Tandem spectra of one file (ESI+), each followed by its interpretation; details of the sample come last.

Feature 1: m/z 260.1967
	x=84.0813; y=1000; ann=C5H10N+
	x=101.1077; y=33; ann=C5H13N2+
	x=129.1023; y=157; ann=C6H13N2O+
	x=130.0863; y=38; ann=C6H12NO2+
	x=147.1127; y=81; ann=C6H15N2O2+
	x=243.1702; y=101; ann=C12H23N2O3+
	x=260.1967; y=224; ann=C12H26N3O3+ precursor
Interpretation: [M+H]+, C12H25N3O3, CC(C)CC(NC(=O)C(N)CCCCN)C(=O)O, H-Lys-Leu-OH [level 2] Stereochemistry is not determined. Belongs to Organic acids and derivatives > Carboxylic acids and derivatives. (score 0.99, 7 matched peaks). RT 1.7 min.

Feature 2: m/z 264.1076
	x=80.0501; y=27
	x=81.0341; y=22
	x=84.0450; y=333; ann=C4H6NO+
	x=96.0448; y=37
	x=98.0606; y=116; ann=C5H8NO+
	x=103.0395; y=30
	x=108.0448; y=160; ann=C6H6NO+
	x=109.0288; y=71; ann=C6H5O2+
	x=124.0392; y=21
	x=126.0552; y=1000; ann=C6H8NO2+
	x=138.0551; y=92; ann=C7H8NO2+
	x=144.0656; y=20
	x=158.9537; y=49
	x=168.0656; y=533; ann=C8H10NO3+
	x=182.1175; y=21
	x=186.0763; y=40
	x=210.0764; y=22
	x=228.0869; y=48; ann=C10H14NO5+
	x=246.0971; y=144; ann=C10H16NO6+
Interpretation: C10H18NO7+; most likely C10H17NO7 as [M+H]+. No structure assigned. Class: Organooxygen compounds. Estimated probability 0.99. RT 2.1 min.
Possible structures for C10H17NO7 [M+H]+ (probability): CC(=O)NC1C(O)OC(COC(C)=O)C(O)C1O, p=0.28; CC(=O)N(C(C)=O)C1C(O)OC(CO)C(O)C1O, p=0.09; something else, p=0.63

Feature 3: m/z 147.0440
	x=86.0606; y=112
	x=91.0547; y=289; ann=C7H7+
	x=103.0546; y=67; ann=C8H7+
	x=117.0032; y=20
	x=119.0494; y=1000; ann=C8H7O+
	x=123.9647; y=24
	x=147.0441; y=226; ann=C9H7O2+ precursor
Interpretation: Ion formula C9H7O2+; adduct and structure open. Estimated probability 1.00. RT 2.1 min.

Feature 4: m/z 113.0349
	x=70.0294; y=345; ann=C3H4NO+
	x=71.9300; y=20
	x=71.9409; y=10
	x=83.0497; y=10
	x=86.0041; y=9
	x=95.0244; y=34; ann=C4H3N2O+
	x=95.0496; y=17
	x=96.0084; y=250; ann=C4H2NO2+
	x=113.0348; y=1000; ann=C4H5N2O2+ precursor
Interpretation: Ion formula C4H5N2O2+; adduct and structure open. Class: Diazines. Estimated probability 1.00. RT 2.1 min.

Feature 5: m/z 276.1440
	x=81.0341; y=46; ann=C5H5O+
	x=84.0450; y=89; ann=C4H6NO+
	x=85.0290; y=44; ann=C4H5O2+
	x=86.0970; y=236; ann=C5H12N+
	x=87.0321; y=52
	x=88.0399; y=143; ann=C3H6NO2+
	x=96.0449; y=121; ann=C5H6NO+
	x=97.0289; y=117; ann=C5H5O2+
	x=98.0605; y=80; ann=C5H8NO+
	x=98.0970; y=39
	x=99.0445; y=33
	x=109.0287; y=46; ann=C6H5O2+
	x=112.0396; y=50; ann=C5H6NO2+
	x=126.0552; y=221; ann=C6H8NO2+
	x=127.0392; y=65; ann=C6H7O3+
	x=128.1073; y=28
	x=132.1020; y=114; ann=C6H14NO2+
	x=138.0550; y=1000; ann=C7H8NO2+
	x=141.0118; y=109
	x=143.0579; y=53
	x=143.1179; y=25
	x=144.0656; y=233; ann=C6H10NO3+
	x=144.1019; y=35
	x=161.0684; y=45
	x=164.1072; y=26
	x=168.0656; y=160
	x=185.0618; y=26
	x=186.0762; y=107; ann=C8H12NO4+
	x=200.0853; y=454
	x=210.1123; y=33
	x=212.1281; y=94; ann=C11H18NO3+
	x=230.1387; y=322; ann=C11H20NO4+
	x=244.0751; y=73
	x=248.1492; y=38
	x=258.1334; y=301; ann=C12H20NO5+
	x=276.1442; y=283; ann=C12H22NO6+ precursor
Interpretation: Ion formula C12H22NO6+; adduct and structure open. Estimated probability 1.00. RT 2.2 min.
Possible structures for C12H23NO7 [M+H-H2O]+ (probability): CC(C)CC(NC(C=O)C(O)C(O)C(O)CO)C(=O)O, p=0.24; CC(C)CC(NCC(=O)C(O)C(O)C(O)CO)C(=O)O, p=0.06; something else, p=0.70

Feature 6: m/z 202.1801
	x=79.0219; y=43
	x=81.0705; y=21; ann=C6H9+
	x=84.0814; y=38; ann=C5H10N+ tetrahydropyridinium (piperidine type)
	x=85.0654; y=56; ann=C5H9O+
	x=102.0918; y=720; ann=C5H12NO+
	x=123.1170; y=34; ann=C9H15+
	x=146.1175; y=20; ann=C7H16NO2+
	x=202.1802; y=1000; ann=C11H24NO2+ precursor
Interpretation: Neutral formula C11H23NO2 ([M+H]+); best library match 4-Hydroxy-1-(2-hydroxyethyl)-2,2,6,6-tetramethylpiperidine, SMILES CC1(C)CC(O)CC(C)(C)N1CCO. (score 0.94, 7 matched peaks). RT 1.6 min.

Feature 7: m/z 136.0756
	x=91.0547; y=1000; ann=C7H7+
	x=107.0494; y=39
	x=109.0650; y=23
	x=118.0653; y=58; ann=C8H8N+
	x=119.0493; y=461; ann=C8H7O+
	x=136.0756; y=507; ann=C8H10NO+ precursor
Interpretation: Ion formula C8H10NO+; adduct and structure open. Estimated probability 1.00. RT 2.0 min.

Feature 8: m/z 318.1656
	x=70.0658; y=50; ann=C4H8N+
	x=72.0815; y=1000; ann=C4H10N+
	x=84.0448; y=160; ann=C4H6NO+
	x=84.0815; y=57; ann=C5H10N+
	x=86.0970; y=276; ann=C5H12N+
	x=90.0555; y=169; ann=C3H8NO2+
	x=92.9184; y=25
	x=102.0552; y=192; ann=C4H8NO2+
	x=102.9576; y=29
	x=136.0757; y=47; ann=C8H10NO+
	x=137.0458; y=198
	x=155.0815; y=50; ann=C7H11N2O2+
	x=165.0553; y=53; ann=C9H9O3+
	x=174.0086; y=30
	x=182.0805; y=46
	x=187.0704; y=51
	x=201.0870; y=308; ann=C8H13N2O4+
	x=201.1235; y=436; ann=C9H17N2O3+
	x=219.0984; y=49; ann=C8H15N2O5+
	x=229.1184; y=413; ann=C10H17N2O4+
	x=245.1272; y=27
	x=300.1486; y=33
	x=318.1674; y=33; ann=C13H24N3O6+ precursor
Interpretation: C13H24N3O6+; most likely C13H23N3O6 as [M+H]+. No structure assigned. Class: Polypeptides. Estimated probability 0.98. RT 2.1 min.
Possible structures for C13H23N3O6 [M+H]+ (probability): Val-Glu-Ala, CC(NC(=O)C(CCC(=O)O)NC(=O)C(N)C(C)C)C(=O)O, p=0.45; Val-Ala-Glu, CC(NC(=O)C(N)C(C)C)C(=O)NC(CCC(=O)O)C(=O)O, p=0.07; something else, p=0.48

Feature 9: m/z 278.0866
	x=74.0243; y=81; ann=C2H4NO2+
	x=81.0341; y=42; ann=C5H5O+
	x=82.0293; y=62; ann=C4H4NO+
	x=84.0449; y=47; ann=C4H6NO+
	x=85.0290; y=115; ann=C4H5O2+
	x=86.0242; y=98; ann=C3H4NO2+
	x=87.0320; y=123
	x=88.0399; y=311; ann=C3H6NO2+
	x=96.0447; y=80; ann=C5H6NO+
	x=97.0289; y=534; ann=C5H5O2+
	x=99.0446; y=60; ann=C5H7O2+
	x=100.0397; y=162; ann=C4H6NO2+
	x=112.0396; y=331; ann=C5H6NO2+
	x=116.0345; y=109; ann=C4H6NO3+
	x=122.0602; y=143; ann=C7H8NO+
	x=127.0391; y=238; ann=C6H7O3+
	x=128.0343; y=234; ann=C5H6NO3+
	x=130.0502; y=49; ann=C5H8NO3+
	x=134.0449; y=610; ann=C4H8NO4+
	x=139.0726; y=48
	x=143.0577; y=334
	x=146.0448; y=258; ann=C5H8NO4+
	x=152.0342; y=101; ann=C7H6NO3+
	x=154.0499; y=193; ann=C7H8NO3+
	x=161.0682; y=101
	x=166.0499; y=231; ann=C8H8NO3+
	x=172.0605; y=61; ann=C7H10NO4+
	x=194.0449; y=292; ann=C9H8NO4+
	x=196.0602; y=80; ann=C9H10NO4+
	x=200.0553; y=95; ann=C8H10NO5+
	x=212.0553; y=620; ann=C9H10NO5+
	x=214.0710; y=104; ann=C9H12NO5+
	x=232.0812; y=154; ann=C9H14NO6+
	x=242.0644; y=66
	x=260.0764; y=1000; ann=C10H14NO7+
	x=278.0870; y=461; ann=C10H16NO8+ precursor
Interpretation: Ion formula C10H16NO8+; adduct and structure open. Class: Carboxylic acids and derivatives. Estimated probability 0.98. RT 1.6 min.

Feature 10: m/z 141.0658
	x=80.0501; y=19
	x=81.0453; y=30
	x=82.0531; y=69
	x=83.0609; y=112; ann=C4H7N2+
	x=94.0530; y=258; ann=C5H6N2+•
	x=95.0608; y=249; ann=C5H7N2+
	x=96.0448; y=21
	x=110.0478; y=472; ann=C5H6N2O+•
	x=111.0555; y=642; ann=C5H7N2O+
	x=112.0633; y=23
	x=123.0554; y=799; ann=C6H7N2O+
	x=141.0657; y=1000; ann=C6H9N2O2+ precursor
Interpretation: Ion formula C6H9N2O2+; adduct and structure open. Estimated probability 1.00. RT 2.0 min.

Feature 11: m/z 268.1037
	x=81.0340; y=30
	x=97.0287; y=24
	x=134.0598; y=33
	x=136.0619; y=992; ann=C5H6N5+
	x=152.0568; y=41; ann=C5H6N5O+
	x=176.0933; y=36
	x=250.0931; y=520; ann=C10H12N5O3+
	x=268.1035; y=1000; ann=C10H14N5O4+ precursor
Interpretation: C10H14N5O4+; most likely C10H13N5O4 as [M+H]+. No structure assigned. Estimated probability 0.88. RT 1.7 min.
Possible structures for C10H13N5O4 [M+H]+ (probability): 5-[(6-aminopurin-9-yl)methyl]oxolane-2,3,4-triol, Nc1ncnc2c1ncn2CC1OC(O)C(O)C1O, p=0.20; Adenosine, Nc1ncnc2c1ncn2C1OC(CO)C(O)C1O, p=0.18; Nc1ncnc2c1ncn2C(CO)OC(C=O)CO, p=0.07; 5-(6-aminopurin-9-yl)-2,3,4-trihydroxypentanal, Nc1ncnc2c1ncn2CC(O)C(O)C(O)C=O, p=0.06; something else, p=0.49

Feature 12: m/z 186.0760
	x=70.0658; y=37
	x=79.0218; y=21
	x=84.0450; y=861; ann=C4H6NO+
	x=96.0449; y=80; ann=C5H6NO+
	x=97.0288; y=32
	x=98.0605; y=71; ann=C5H8NO+
	x=109.0287; y=27
	x=114.0551; y=21
	x=124.0394; y=24
	x=126.0551; y=1000; ann=C6H8NO2+
	x=138.0550; y=405; ann=C7H8NO2+
	x=144.0656; y=165; ann=C6H10NO3+
	x=156.0852; y=54
	x=168.0655; y=69; ann=C8H10NO3+
	x=186.0760; y=173; ann=C8H12NO4+ precursor
Interpretation: Ion formula C8H12NO4+; adduct and structure open. Estimated probability 1.00. RT 1.8 min.

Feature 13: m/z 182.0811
	x=70.0658; y=1000; ann=C4H8N+
	x=79.0218; y=144
	x=86.0606; y=52; ann=C4H8NO+
	x=91.0547; y=62; ann=C7H7+
	x=96.0813; y=74; ann=C6H10N+
	x=106.0656; y=87; ann=C7H8N+
	x=110.0605; y=67; ann=C6H8NO+
	x=110.0717; y=51
	x=113.0350; y=94
	x=119.0493; y=51; ann=C8H7O+
	x=120.0811; y=57; ann=C8H10N+
	x=122.0602; y=270; ann=C7H8NO+
	x=123.0683; y=98
	x=124.0392; y=56; ann=C6H6NO2+
	x=124.0497; y=49
	x=124.0590; y=74
	x=124.0758; y=126; ann=C7H10NO+
	x=134.0602; y=496; ann=C8H8NO+
	x=136.0760; y=195; ann=C8H10NO+
	x=138.0549; y=72; ann=C7H8NO2+
	x=138.0661; y=86
	x=138.0816; y=93
	x=138.0916; y=193; ann=C8H12NO+
	x=141.0645; y=288
	x=142.0495; y=49; ann=C6H8NO3+
	x=142.1225; y=50
	x=148.0757; y=334
	x=149.0709; y=230
	x=152.0708; y=348; ann=C8H10NO2+
	x=154.0500; y=83; ann=C7H8NO3+
	x=156.0882; y=370
	x=166.0497; y=237; ann=C8H8NO3+
	x=166.0861; y=660
	x=166.0980; y=94
	x=167.0597; y=65
	x=167.0819; y=73
Interpretation: Ion formula C9H12NO3+; adduct and structure open. Estimated probability 1.00. RT 1.8 min.

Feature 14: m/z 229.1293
	x=70.0658; y=500; ann=C4H8N+
	x=71.0498; y=15
	x=72.0815; y=27; ann=C4H10N+
	x=82.0657; y=55; ann=C5H8N+
	x=84.0450; y=29; ann=C4H6NO+
	x=84.0813; y=262; ann=C5H10N+
	x=85.0766; y=17
	x=99.0921; y=18
	x=100.0761; y=141; ann=C5H10NO+
	x=112.0872; y=132; ann=C5H10N3+
	x=113.0712; y=27; ann=C5H9N2O+
	x=114.0552; y=37; ann=C5H8NO2+
	x=116.0708; y=15
	x=124.0759; y=15
	x=125.0711; y=14
	x=126.0915; y=17
	x=126.1026; y=13
	x=127.0867; y=86; ann=C6H11N2O+
	x=128.0707; y=428; ann=C6H10NO2+
	x=142.0862; y=17
	x=143.1290; y=27; ann=C6H15N4+
	x=145.0971; y=15
	x=158.0924; y=73; ann=C6H12N3O2+
	x=169.0970; y=57; ann=C8H13N2O2+
	x=170.0808; y=181; ann=C8H12NO3+
	x=170.0927; y=150; ann=C7H12N3O2+
	x=183.1123; y=15
	x=184.1082; y=63; ann=C8H14N3O2+
	x=187.1056; y=11
	x=201.0981; y=27; ann=C7H13N4O3+
	x=211.1193; y=29; ann=C9H15N4O2+
	x=212.1029; y=389; ann=C9H14N3O3+
	x=229.1295; y=1000; ann=C9H17N4O3+ precursor
Interpretation: C9H17N4O3+; most likely C9H16N4O3 as [M+H]+. No structure assigned. Class: Carboxylic acids and derivatives. Estimated probability 0.77. RT 1.7 min.

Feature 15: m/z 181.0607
	x=80.0501; y=63; ann=C5H6N+
	x=84.9603; y=91
	x=102.9706; y=27
	x=107.0607; y=428; ann=C6H7N2+
	x=108.0448; y=23; ann=C6H6NO+
	x=109.0400; y=24; ann=C5H5N2O+
	x=122.0603; y=31; ann=C7H8NO+
	x=123.0555; y=28
	x=125.0710; y=24
	x=126.0551; y=30
	x=135.0553; y=1000; ann=C7H7N2O+
	x=139.0977; y=29
	x=163.0502; y=762; ann=C8H7N2O2+
	x=163.0860; y=30
	x=181.0604; y=145; ann=C8H9N2O3+ precursor
Interpretation: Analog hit: DIBOA | O=C1C(O)Oc2ccccc2N1O | [M+H]+ | delta -0.9840 | +HN -O. Ion C8H9N2O3+, neutral C8H8N2O3. Probably O replaced by NH (such as acid to amide); the site is not known. The formula is firmer than the structure. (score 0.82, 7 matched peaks). RT 1.9 min.

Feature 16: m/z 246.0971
	x=80.0501; y=27
	x=81.0341; y=24
	x=84.0450; y=488; ann=C4H6NO+
	x=96.0448; y=37
	x=98.0605; y=122; ann=C5H8NO+
	x=103.0394; y=33
	x=108.0447; y=131; ann=C6H6NO+
	x=109.0287; y=58; ann=C6H5O2+
	x=124.0395; y=31
	x=126.0551; y=1000; ann=C6H8NO2+
	x=138.0550; y=65; ann=C7H8NO2+
	x=167.9538; y=26
	x=168.0655; y=505; ann=C8H10NO3+
	x=185.9644; y=64
	x=186.0761; y=23
	x=246.0970; y=60; ann=C10H16NO6+ precursor
Interpretation: Ion formula C10H16NO6+; adduct and structure open. Class: Organooxygen compounds. Estimated probability 1.00. RT 2.0 min.

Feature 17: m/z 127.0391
	x=71.0498; y=58; ann=C4H7O+
	x=76.9991; y=12
	x=79.0219; y=10
	x=79.0547; y=10
	x=81.0341; y=262; ann=C5H5O+
	x=81.0704; y=29
	x=83.0133; y=11
	x=83.0497; y=26; ann=C5H7O+
	x=84.0452; y=10
	x=85.0290; y=17; ann=C4H5O2+
	x=85.0517; y=108
	x=86.0041; y=47
	x=95.0091; y=13
	x=97.0289; y=13
	x=99.0445; y=66; ann=C5H7O2+
	x=99.0556; y=14
	x=107.0004; y=16
	x=109.0288; y=348; ann=C6H5O2+
	x=109.0650; y=9
	x=116.0056; y=60
	x=127.0392; y=1000; ann=C6H7O3+ precursor
Interpretation: Ion formula C6H7O3+; adduct and structure open. Estimated probability 1.00. RT 2.1 min.

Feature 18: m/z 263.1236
	x=70.0658; y=1000; ann=C4H8N+
	x=74.0606; y=30
	x=82.0657; y=62; ann=C5H8N+
	x=84.0449; y=23
	x=86.0606; y=738; ann=C4H8NO+
	x=86.0970; y=34
	x=88.0398; y=109; ann=C3H6NO2+
	x=90.0554; y=30
	x=96.0448; y=37
	x=98.0605; y=255; ann=C5H8NO+
	x=112.0760; y=610; ann=C6H10NO+
	x=114.0553; y=236; ann=C5H8NO2+
	x=116.0709; y=214; ann=C5H10NO2+
	x=125.0713; y=22
	x=128.0708; y=628; ann=C6H10NO2+
	x=136.0619; y=35
	x=140.0705; y=26
	x=143.0819; y=23
	x=144.0656; y=65; ann=C6H10NO3+
	x=148.0604; y=31
	x=149.0121; y=34
	x=156.0656; y=22
	x=157.0973; y=23
	x=158.0812; y=294; ann=C7H12NO3+
	x=185.0922; y=46; ann=C8H13N2O3+
	x=186.0759; y=21
	x=189.0071; y=32
	x=203.1027; y=132; ann=C8H15N2O4+
	x=204.0869; y=22
	x=217.1183; y=197; ann=C9H17N2O4+
	x=245.0333; y=25
	x=245.1131; y=105; ann=C10H17N2O5+
	x=246.0977; y=21
	x=263.1248; y=521; ann=C10H19N2O6+ precursor
Interpretation: C10H19N2O6+; most likely C10H18N2O6 as [M+H]+. No structure assigned. Estimated probability 0.99. RT 1.9 min.

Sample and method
Sample origin: Streptomyces sp. 11-1-2
MS platform: Q Exactive
Preparation in this study: Agar plate cultures extracted with ethyl acetate, dried, redissolved in methanol; Vanquish UHPLC, C18 column, water/acetonitrile with formic acid gradient, Q Exactive Orbitrap, mixed polarity mode.
Medium: modified maltose-yeast extract-malt extract agar
Material: agar culture ethyl acetate extract
Genotype: wild type
Time: 14 days
Strain: 11-1-2
Study: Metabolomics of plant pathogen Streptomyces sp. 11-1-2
